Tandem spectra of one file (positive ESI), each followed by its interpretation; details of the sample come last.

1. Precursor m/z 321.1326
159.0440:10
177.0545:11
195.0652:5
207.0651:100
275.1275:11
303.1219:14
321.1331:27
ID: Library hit: mycophenolic acid; C17H20O6; [M+H]+; c1(C)c2c(c(O)c(CC=C(C)CCC(=O)O)c1OC)C(=O)OC2.
Peak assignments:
  159.0440 C10H7O2+
  177.0545 C10H9O3+
  195.0652 C10H11O4+
  207.0651 C11H11O4+
  275.1275 C16H19O4+ (loss of CH2O2)
  303.1219 C17H19O5+ (loss of H2O)
  321.1331 C17H21O6+ precursor

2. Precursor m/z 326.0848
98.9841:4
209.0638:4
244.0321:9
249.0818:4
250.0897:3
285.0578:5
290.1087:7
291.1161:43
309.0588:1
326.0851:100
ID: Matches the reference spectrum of Midazolam. Formula C18H13ClFN3, ion [M+H]+, structure Cc1ncc2n1-c1ccc(Cl)cc1C(c1ccccc1F)=NC2.
Peak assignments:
  209.0638 C14H8FN+•
  244.0321 C14H8ClFN+ (loss of C4H6N2)
  249.0818 C16H10FN2+ (loss of C2H4ClN)
  285.0578 C16H11ClFN2+ (loss of C2H3N)
  290.1087 C18H13FN3+ (loss of HCl)
  291.1161 C18H14FN3+•
  309.0588 C18H11ClFN2+ (loss of NH3)
  326.0851 C18H14ClFN3+ precursor

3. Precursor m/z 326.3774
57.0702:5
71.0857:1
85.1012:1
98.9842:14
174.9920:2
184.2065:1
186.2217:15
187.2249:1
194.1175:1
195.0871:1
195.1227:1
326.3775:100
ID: [M]+ of C22H48N: Didecyl-dimethylammonium, CCCCCCCCCC[N+](C)(C)CCCCCCCCCC, or an isomer much like it. Likely class: Organonitrogen compounds. (p = 0.95).
Peak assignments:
  57.0702 C4H9+
  71.0857 C5H11+
  85.1012 C6H13+
  184.2065 C12H26N+
  186.2217 C12H28N+
  326.3775 C22H48N+ precursor
Ranked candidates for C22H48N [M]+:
  95% Didecyl-dimethylammonium, CCCCCCCCCC[N+](C)(C)CCCCCCCCCC
  5% not listed

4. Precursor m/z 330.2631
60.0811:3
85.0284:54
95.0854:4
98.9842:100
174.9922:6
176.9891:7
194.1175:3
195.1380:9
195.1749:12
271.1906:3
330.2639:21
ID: CAR 11:0, C18H35NO4, [M+H]+; acylcarnitine by its class-specific fragments. The spectrum gives chain length, not branching or attachment site.
Peak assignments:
  85.0284 C4H5O2+
  195.1749 C13H23O+
  330.2639 C18H36NO4+ precursor

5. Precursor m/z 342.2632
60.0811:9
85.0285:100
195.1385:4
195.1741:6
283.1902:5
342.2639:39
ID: Level 3: CAR 12:1 | C19H35NO4 | [M+H]+.
Peak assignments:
  60.0811 C3H10N+
  85.0285 C4H5O2+
  195.1385 C12H19O2+
  195.1741 C13H23O+
  283.1902 C16H27O4+ (loss of C3H9N)
  342.2639 C19H36NO4+ precursor

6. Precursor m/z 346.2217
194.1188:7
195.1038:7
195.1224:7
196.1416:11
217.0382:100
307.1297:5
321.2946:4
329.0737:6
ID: Unassigned.

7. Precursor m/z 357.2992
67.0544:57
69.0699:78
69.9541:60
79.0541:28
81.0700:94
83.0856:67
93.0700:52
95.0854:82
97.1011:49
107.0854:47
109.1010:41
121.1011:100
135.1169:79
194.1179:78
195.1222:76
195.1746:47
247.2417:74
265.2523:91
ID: Lipid MG 18:1 (C21H40O4, [M+H]+); chains and positions are not fixed. (p = 0.93).
Peak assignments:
  67.0544 C5H7+
  69.0699 C5H9+
  79.0541 C6H7+
  81.0700 C6H9+
  83.0856 C6H11+
  93.0700 C7H9+
  95.0854 C7H11+
  97.1011 C7H13+
  107.0854 C8H11+
  109.1010 C8H13+
  121.1011 C9H13+
  135.1169 C10H15+
  195.1746 C13H23O+
  247.2417 C18H31+
  265.2523 C18H33O+ (loss of C3H8O3)

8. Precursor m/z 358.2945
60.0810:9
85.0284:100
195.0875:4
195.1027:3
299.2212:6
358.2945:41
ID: [M+H]+ of CAR 13:0, C20H39NO4 (rule-based lipid annotation).
Peak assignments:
  60.0810 C3H10N+
  85.0284 C4H5O2+
  299.2212 C17H31O4+ (loss of C3H9N)
  358.2945 C20H40NO4+ precursor

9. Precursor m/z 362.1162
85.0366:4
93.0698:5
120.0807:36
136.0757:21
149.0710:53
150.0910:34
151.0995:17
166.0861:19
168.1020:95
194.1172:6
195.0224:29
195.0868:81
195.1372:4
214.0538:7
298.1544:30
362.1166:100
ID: Best structure, with high confidence: Omeprazole sulfone, COc1ccc2nc(S(=O)(=O)Cc3ncc(C)c(OC)c3C)[nH]c2c1 (C17H19N3O4S, [M+H]+). Likely class: Benzimidazoles. (p = 0.91).
Peak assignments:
  93.0698 C7H9+
  120.0807 C8H10N+
  136.0757 C8H10NO+
  149.0710 C8H9N2O+
  150.0910 C9H12NO+
  151.0995 C9H13NO+•
  166.0861 C9H12NO2+
  168.1020 C9H14NO2+
  194.1172 C11H16NO2+
  214.0538 C9H12NO3S+
  298.1544 C17H20N3O2+ (loss of O2S)
  362.1166 C17H20N3O4S+ precursor
Ranked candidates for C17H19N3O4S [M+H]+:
  91% Omeprazole sulfone, COc1ccc2nc(S(=O)(=O)Cc3ncc(C)c(OC)c3C)[nH]c2c1
  9% not listed

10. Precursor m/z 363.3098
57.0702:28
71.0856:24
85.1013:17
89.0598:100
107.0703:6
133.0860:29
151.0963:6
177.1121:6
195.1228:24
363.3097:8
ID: C20H42O5, seen as [M+H]+. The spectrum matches 3,6,9,12-Tetraoxatetracosan-1-ol, C(CCCCCC)CCCCCOCCOCCOCCOCCO (MSI level 2). Chain, branch and double-bond positions are not determined.
Peak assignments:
  57.0702 C4H9+
  71.0856 C5H11+
  85.1013 C6H13+
  107.0703 C4H11O3+
  151.0963 C6H15O4+
  195.1228 C8H19O5+
  363.3097 C20H43O5+ precursor

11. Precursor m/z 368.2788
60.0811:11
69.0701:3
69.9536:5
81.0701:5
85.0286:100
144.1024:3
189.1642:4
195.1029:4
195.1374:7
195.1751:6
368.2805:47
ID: The ion is C21H38NO4+. (p = 1.00).
Peak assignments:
  60.0811 C3H10N+
  81.0701 C6H9+
  85.0286 C4H5O2+
  195.1374 C12H19O2+
  195.1751 C13H23O+
  368.2805 C21H38NO4+ precursor

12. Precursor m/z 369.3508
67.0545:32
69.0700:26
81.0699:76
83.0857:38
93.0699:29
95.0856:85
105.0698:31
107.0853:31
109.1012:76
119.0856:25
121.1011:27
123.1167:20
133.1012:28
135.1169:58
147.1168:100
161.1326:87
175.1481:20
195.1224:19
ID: The ion is C27H45+. Likely class: Steroids and steroid derivatives. (p = 1.00).
Peak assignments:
  67.0545 C5H7+
  69.0700 C5H9+
  81.0699 C6H9+
  83.0857 C6H11+
  93.0699 C7H9+
  95.0856 C7H11+
  105.0698 C8H9+
  107.0853 C8H11+
  109.1012 C8H13+
  119.0856 C9H11+
  121.1011 C9H13+
  123.1167 C9H15+
  133.1012 C10H13+
  135.1169 C10H15+
  147.1168 C11H15+
  161.1326 C12H17+
  175.1481 C13H19+

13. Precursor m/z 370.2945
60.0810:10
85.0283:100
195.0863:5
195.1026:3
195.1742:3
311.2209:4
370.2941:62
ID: Lipid: CAR 14:1 (C21H39NO4, [M+H]+).
Peak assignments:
  60.0810 C3H10N+
  85.0283 C4H5O2+
  311.2209 C18H31O4+ (loss of C3H9N)
  370.2941 C21H40NO4+ precursor

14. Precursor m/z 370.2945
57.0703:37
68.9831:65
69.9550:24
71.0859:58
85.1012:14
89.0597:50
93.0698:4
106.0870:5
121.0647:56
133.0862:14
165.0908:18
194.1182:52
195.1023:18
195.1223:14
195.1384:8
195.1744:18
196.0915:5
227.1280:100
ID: The ion is C21H40NO4+. (p = 1.00).
Peak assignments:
  57.0703 C4H9+
  71.0859 C5H11+
  85.1012 C6H13+
  93.0698 C7H9+
  121.0647 C8H9O+
  165.0908 C10H13O2+
  194.1182 C11H16NO2+
  195.1023 C11H15O3+
  195.1384 C12H19O2+
  195.1744 C13H23O+
  227.1280 C12H19O4+

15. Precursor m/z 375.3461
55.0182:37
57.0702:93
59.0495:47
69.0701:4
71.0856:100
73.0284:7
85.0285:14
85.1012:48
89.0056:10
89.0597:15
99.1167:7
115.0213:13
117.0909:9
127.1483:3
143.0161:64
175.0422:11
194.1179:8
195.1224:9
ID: Likely formula C22H46O4 ([M+H]+, ion C22H47O4+). (p = 0.94).
Peak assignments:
  55.0182 C3H3O+
  57.0702 C4H9+
  59.0495 C3H7O+
  69.0701 C5H9+
  71.0856 C5H11+
  73.0284 C3H5O2+
  85.0285 C4H5O2+
  85.1012 C6H13+
  99.1167 C7H15+
  117.0909 C6H13O2+
Ranked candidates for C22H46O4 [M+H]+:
  9% 2-[2-[2-(11-methyldodecoxy)propoxy]propoxy]propan-1-ol, CC(C)CCCCCCCCCCOC(C)COC(C)COC(C)CO
  7% CCCCCCCCCCCCCOCC(C)OCC(C)OCC(C)O (in silico)
  84% not listed

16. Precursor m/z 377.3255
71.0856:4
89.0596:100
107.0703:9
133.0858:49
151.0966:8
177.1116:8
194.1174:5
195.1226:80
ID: Likely formula C21H44O5 ([M+H]+, ion C21H45O5+). Likely class: Organooxygen compounds. (p = 0.97).
Peak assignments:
  107.0703 C4H11O3+
  151.0966 C6H15O4+
  195.1226 C8H19O5+
Ranked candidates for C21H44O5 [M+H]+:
  46% 2-[2-[2-(2-tridecoxyethoxy)ethoxy]ethoxy]ethanol, CCCCCCCCCCCCCOCCOCCOCCOCCO
  3% 2-[2-[2-[2-(11-methyldodecoxy)ethoxy]ethoxy]ethoxy]ethanol, CC(C)CCCCCCCCCCOCCOCCOCCOCCO
  51% not listed

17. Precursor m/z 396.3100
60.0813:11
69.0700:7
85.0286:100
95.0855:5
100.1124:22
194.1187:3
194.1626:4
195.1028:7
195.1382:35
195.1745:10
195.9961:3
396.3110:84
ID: The ion is C23H42NO4+. Likely class: Fatty Acyls. (p = 1.00).
Peak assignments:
  60.0813 C3H10N+
  69.0700 C5H9+
  85.0286 C4H5O2+
  95.0855 C7H11+
  100.1124 C6H14N+
  195.1382 C12H19O2+
  195.1745 C13H23O+
  396.3110 C23H42NO4+ precursor

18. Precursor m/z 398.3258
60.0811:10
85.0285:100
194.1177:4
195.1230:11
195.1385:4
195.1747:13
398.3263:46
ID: Lipid: CAR 16:1 (C23H43NO4, [M+H]+).
Peak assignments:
  60.0811 C3H10N+
  85.0285 C4H5O2+
  194.1177 C11H16NO2+
  195.1385 C12H19O2+
  195.1747 C13H23O+
  398.3263 C23H44NO4+ precursor

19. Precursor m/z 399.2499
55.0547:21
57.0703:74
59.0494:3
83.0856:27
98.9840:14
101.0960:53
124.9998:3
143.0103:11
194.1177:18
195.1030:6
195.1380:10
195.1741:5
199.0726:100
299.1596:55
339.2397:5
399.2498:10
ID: Best structure, with high confidence: Tri(butoxyethyl)phosphate, CCCCOCCOP(=O)(OCCOCCCC)OCCOCCCC (C18H39O7P, [M+H]+). Likely class: Organic phosphoric acids and derivatives. (p = 0.96).
Peak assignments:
  55.0547 C4H7+
  57.0703 C4H9+
  83.0856 C6H11+
  98.9840 H4O4P+
  101.0960 C6H13O+
  143.0103 C2H8O5P+
  195.1380 C12H19O2+
  195.1741 C13H23O+
  199.0726 C6H16O5P+
  399.2498 C18H40O7P+ precursor
Ranked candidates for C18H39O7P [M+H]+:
  96% Tri(butoxyethyl)phosphate, CCCCOCCOP(=O)(OCCOCCCC)OCCOCCCC
  4% not listed

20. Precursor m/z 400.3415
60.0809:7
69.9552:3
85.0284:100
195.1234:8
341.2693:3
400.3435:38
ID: The ion is C23H46NO4+. Likely class: Fatty Acyls. (p = 1.00).
Peak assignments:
  60.0809 C3H10N+
  85.0284 C4H5O2+
  400.3435 C23H46NO4+ precursor

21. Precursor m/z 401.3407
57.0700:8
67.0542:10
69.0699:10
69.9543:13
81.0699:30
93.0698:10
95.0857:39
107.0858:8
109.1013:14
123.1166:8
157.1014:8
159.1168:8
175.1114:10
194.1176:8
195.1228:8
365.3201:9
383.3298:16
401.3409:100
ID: The ion is C27H45O2+. Likely class: Steroids and steroid derivatives. (p = 1.00).
Peak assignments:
  57.0700 C4H9+
  67.0542 C5H7+
  69.0699 C5H9+
  81.0699 C6H9+
  93.0698 C7H9+
  95.0857 C7H11+
  107.0858 C8H11+
  109.1013 C8H13+
  123.1166 C9H15+
  157.1014 C12H13+
  159.1168 C12H15+
  175.1114 C12H15O+
  365.3201 C27H41+ (loss of 2 H2O)
  383.3298 C27H43O+ (loss of H2O)
  401.3409 C27H45O2+ precursor

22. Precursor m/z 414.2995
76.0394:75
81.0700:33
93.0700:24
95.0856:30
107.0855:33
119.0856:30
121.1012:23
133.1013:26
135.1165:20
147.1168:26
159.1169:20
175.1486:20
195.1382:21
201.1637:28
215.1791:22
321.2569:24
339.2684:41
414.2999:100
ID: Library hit: Glycoursodeoxycholic acid; C26H43NO5; [M+H-2H2O]+; C1C(O)C2C(CCC3(C)C(C(C)CCC(=O)NCC(=O)O)CCC23)C2(C)CCC(O)CC12.
Peak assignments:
  76.0394 C2H6NO2+
  81.0700 C6H9+
  93.0700 C7H9+
  95.0856 C7H11+
  107.0855 C8H11+
  119.0856 C9H11+
  121.1012 C9H13+
  133.1013 C10H13+
  135.1165 C10H15+
  147.1168 C11H15+
  159.1169 C12H15+
  175.1486 C13H19+
  201.1637 C15H21+
  215.1791 C16H23+
  321.2569 C24H33+ (loss of C2H7NO3)
  339.2684 C24H35O+ (loss of C2H5NO2)
  414.2999 C26H40NO3+ precursor

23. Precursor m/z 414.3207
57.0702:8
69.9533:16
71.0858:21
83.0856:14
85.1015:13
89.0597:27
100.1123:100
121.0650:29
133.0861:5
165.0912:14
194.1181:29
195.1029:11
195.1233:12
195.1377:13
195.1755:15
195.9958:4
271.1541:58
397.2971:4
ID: The ion is C23H44NO5+. (p = 0.95).
Peak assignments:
  57.0702 C4H9+
  71.0858 C5H11+
  83.0856 C6H11+
  85.1015 C6H13+
  121.0650 C8H9O+
  165.0912 C10H13O2+
  194.1181 C11H16NO2+
  195.1377 C12H19O2+
  271.1541 C14H23O5+

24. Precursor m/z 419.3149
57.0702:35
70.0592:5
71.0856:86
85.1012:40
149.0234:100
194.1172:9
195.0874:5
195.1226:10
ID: Ion C26H43O4+; neutral C26H42O4, RDBE 6; structure open.
Peak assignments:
  57.0702 C4H9+
  71.0856 C5H11+
  85.1012 C6H13+
  149.0234 C8H5O3+

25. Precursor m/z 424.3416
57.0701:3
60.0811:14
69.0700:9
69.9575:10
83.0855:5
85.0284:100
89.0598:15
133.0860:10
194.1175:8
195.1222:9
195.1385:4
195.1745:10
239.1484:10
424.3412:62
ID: The ion is C25H46NO4+. Likely class: Fatty Acyls. (p = 1.00).
Peak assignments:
  60.0811 C3H10N+
  69.0700 C5H9+
  83.0855 C6H11+
  85.0284 C4H5O2+
  194.1175 C11H16NO2+
  195.1385 C12H19O2+
  195.1745 C13H23O+
  424.3412 C25H46NO4+ precursor

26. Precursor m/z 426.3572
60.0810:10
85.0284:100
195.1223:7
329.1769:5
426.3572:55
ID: The ion is C25H48NO4+. Likely class: Fatty Acyls. (p = 1.00).
Peak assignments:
  60.0810 C3H10N+
  85.0284 C4H5O2+
  426.3572 C25H48NO4+ precursor

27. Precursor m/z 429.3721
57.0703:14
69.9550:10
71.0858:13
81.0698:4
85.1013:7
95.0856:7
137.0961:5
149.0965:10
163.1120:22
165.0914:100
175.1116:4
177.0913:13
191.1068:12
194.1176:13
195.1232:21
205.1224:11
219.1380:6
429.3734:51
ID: The ion is C29H49O2+. Likely class: Prenol lipids. (p = 0.99).
Peak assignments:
  57.0703 C4H9+
  71.0858 C5H11+
  81.0698 C6H9+
  85.1013 C6H13+
  95.0856 C7H11+
  137.0961 C9H13O+
  149.0965 C10H13O+
  163.1120 C11H15O+
  165.0914 C10H13O2+
  175.1116 C12H15O+
  177.0913 C11H13O2+
  191.1068 C12H15O2+
  205.1224 C13H17O2+
  219.1380 C14H19O2+
  429.3734 C29H49O2+ precursor
Ranked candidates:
  12% Cc1c(C)c2c(c(C)c1O)C=CC(C)(CCCC(C)CCCC(C)CCCC(C)C)O2 as [M+H]+
  9% Tocopherylquinone, CC1=C(C)C(=O)C(CCC(C)(O)CCCC(C)CCCC(C)CCCC(C)C)=C(C)C1=O as [M+H-H2O]+
  4% Cc1c(C)c2c(c(C)c1O)CCC(C)(CCCC(C)CCCC(C)CCCC(C)(C)O)O2 as [M+H-H2O]+
  3% 13-hydroxy-alpha-tocopherol, Cc1c(C)c2c(c(C)c1O)CCC(C)(CCCC(C)CCCC(C)CCCC(C)CO)O2 as [M+H-H2O]+
  72% not listed

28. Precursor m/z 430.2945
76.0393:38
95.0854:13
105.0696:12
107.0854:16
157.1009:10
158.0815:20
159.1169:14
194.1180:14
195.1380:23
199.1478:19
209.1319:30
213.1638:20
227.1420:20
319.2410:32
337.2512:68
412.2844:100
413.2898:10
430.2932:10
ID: C26H43NO6, seen as [M+H-2H2O]+. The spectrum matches glycocholic acid, CC(CCC(=O)NCC(=O)O)C1CCC2C3C(O)CC4CC(O)CCC4(C)C3CC(O)C12C (MSI level 2).
Peak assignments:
  76.0393 C2H6NO2+
  95.0854 C7H11+
  105.0696 C8H9+
  107.0854 C8H11+
  157.1009 C12H13+
  158.0815 C7H12NO3+
  159.1169 C12H15+
  199.1478 C15H19+
  209.1319 C16H17+
  213.1638 C16H21+
  319.2410 C24H31+
  337.2512 C24H33O+ (loss of C2H7NO3)
  412.2844 C26H38NO3+ (loss of H2O)
  430.2932 C26H40NO4+ precursor

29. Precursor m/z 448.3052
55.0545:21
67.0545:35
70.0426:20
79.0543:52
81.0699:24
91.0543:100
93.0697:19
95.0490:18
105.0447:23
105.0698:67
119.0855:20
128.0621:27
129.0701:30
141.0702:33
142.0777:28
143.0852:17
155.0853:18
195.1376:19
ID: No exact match. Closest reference: [(2E,6Z,10Z)-7,11-bis(acetyloxymethyl)-3,15-dimethylhexadeca-2,6,10,14-tetraenyl] acetate, CC(=O)OCC=C(C)CCC=C(CCC=C(CCC=C(C)C)COC(C)=O)COC(C)=O ([M+NH4]+ 466.3163), shifted by -18.0106 (-H2O). Ion formula C26H42NO5+. The link is tentative.
Peak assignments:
  55.0545 C4H7+
  67.0545 C5H7+
  79.0543 C6H7+
  81.0699 C6H9+
  91.0543 C7H7+
  93.0697 C7H9+
  95.0490 C6H7O+
  105.0698 C8H9+
  119.0855 C9H11+
  128.0621 C10H8+•
  129.0701 C10H9+
  141.0702 C11H9+
  142.0777 C11H10+•
  143.0852 C11H11+
  155.0853 C12H11+
